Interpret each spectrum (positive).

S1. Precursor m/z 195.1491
84.0810 3 C5H10N+
95.0856 4 C7H11+
121.1011 4 C9H13+ loss of C2H6N2O
135.1167 5 C10H15+ loss of CH4N2O
136.0474 5
136.1120 4 C9H14N+ loss of C2H5NO
137.0961 12 C9H13O+ loss of C2H6N2
153.1025 4 C8H13N2O+ loss of C3H6
177.1264 4
195.1494 100 C11H19N2O+ (precursor)
Result: The ion is C11H19N2O+. (p = 0.95). Retention time: 2.7 min.

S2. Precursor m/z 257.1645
81.0699 18 C6H9+
102.0914 41 C5H12NO+
119.0490 14 C8H7O+
123.1167 25 C9H15+
160.1121 100 C11H14N+ loss of C5H7NO
188.1076 24 C12H14NO+ loss of C4H7N
193.1377 19
229.1339 16 C14H17N2O+ loss of C2H4
240.1374 18 C16H18NO+ loss of NH3
257.1654 88 C16H21N2O+ (precursor)
Result: The ion is C16H21N2O+. (p = 0.97). Retention time: 2.7 min.

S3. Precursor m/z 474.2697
81.0700 9 C6H9+
115.0389 10 C5H7O3+
123.1167 25 C9H15+
128.1069 6 C7H14NO+
146.1175 8 C7H16NO2+
159.0652 7 C7H11O4+
220.1180 10 C9H18NO5+
260.1490 100 C12H22NO5+
286.1645 6 C14H24NO5+
474.2698 47 C23H40NO9+ (precursor)
Result: Ion C23H40NO9+, likely [M+H]+ of C23H39NO9; structure open. Class: Carboxylic acids and derivatives. (p = 0.94). Retention time: 2.7 min.
Structure candidates for C23H39NO9 [M+H]+, most likely first: COC(=O)CCC(=O)OCCOCCN1C(C)(C)CC(OC(=O)CCC(=O)OC)CC1(C)C (in silico) (0.22); other (0.78)

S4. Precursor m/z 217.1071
85.0761 18
97.0648 71 C6H9O+
157.0859 100 C8H13O3+ loss of C2H4O2
Result: The ion is C10H17O5+. (p = 0.95). Retention time: 2.7 min.

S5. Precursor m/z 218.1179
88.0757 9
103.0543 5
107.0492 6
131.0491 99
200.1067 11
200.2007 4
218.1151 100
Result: Not annotated. Retention time: 2.6 min.

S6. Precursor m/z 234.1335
97.0648 22 C6H9O+
105.0701 10 C8H9+
108.0556 5
120.0806 11
121.0841 10
131.0490 14 C9H7O+
146.0967 5
157.0859 100 C8H13O3+ loss of C2H7NO2
188.1059 8
217.1069 5 C10H17O5+ loss of NH3
Result: Ion C10H20NO5+, likely [M+NH4]+ of C10H16O5; structure open. (p = 0.98). Retention time: 2.7 min.

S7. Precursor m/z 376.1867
85.0397 4 C3H5N2O+
113.1072 5 C6H13N2+
120.0808 100 C8H10N+
141.1022 43 C7H13N2O+
166.0863 40 C9H12NO2+
169.0971 9 C8H13N2O2+
211.1078 61 C10H15N2O3+
234.1776 7
376.1827 5 C19H26N3O5+ (precursor)
Result: Ion C19H26N3O5+, likely [M+H]+ of C19H25N3O5; structure open. Class: Carboxylic acids and derivatives. (p = 0.98). Retention time: 2.7 min.
Structure candidates for C19H25N3O5 [M+H]+, most likely first: CC(C)CC1NC(=O)C(CC(=O)NC(Cc2ccccc2)C(=O)O)NC1=O (in silico) (0.22); other (0.78)

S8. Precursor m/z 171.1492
83.0856 11 C6H11+ loss of C3H8N2O
88.9526 5
89.0709 74 C3H9N2O+ loss of C6H10
171.1492 100 C9H19N2O+ (precursor)
Result: Ion C9H19N2O+, likely [M+H]+ of C9H18N2O; structure open. (p = 0.93). Retention time: 2.6 min.
Structure candidates for C9H18N2O [M+H]+, most likely first: 2-amino-N-cyclohexylpropanamide, CC(N)C(=O)NC1CCCCC1 (0.08); 2-(methylamino)-N-(1-methylcyclopentyl)acetamide, CNCC(=O)NC1(C)CCCC1 (0.04); 1-Cyclohexyl-3-ethylurea, CCNC(=O)NC1CCCCC1 (0.04); other (0.84)

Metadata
Sample origin: Homo sapiens
Mass spectrometer: Q Exactive
Material: tooth powder
Method: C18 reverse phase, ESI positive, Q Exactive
Extract: methanol-water (1:1)
Clinical group: no disease reported
Study: phase2 1000 teeth
MassIVE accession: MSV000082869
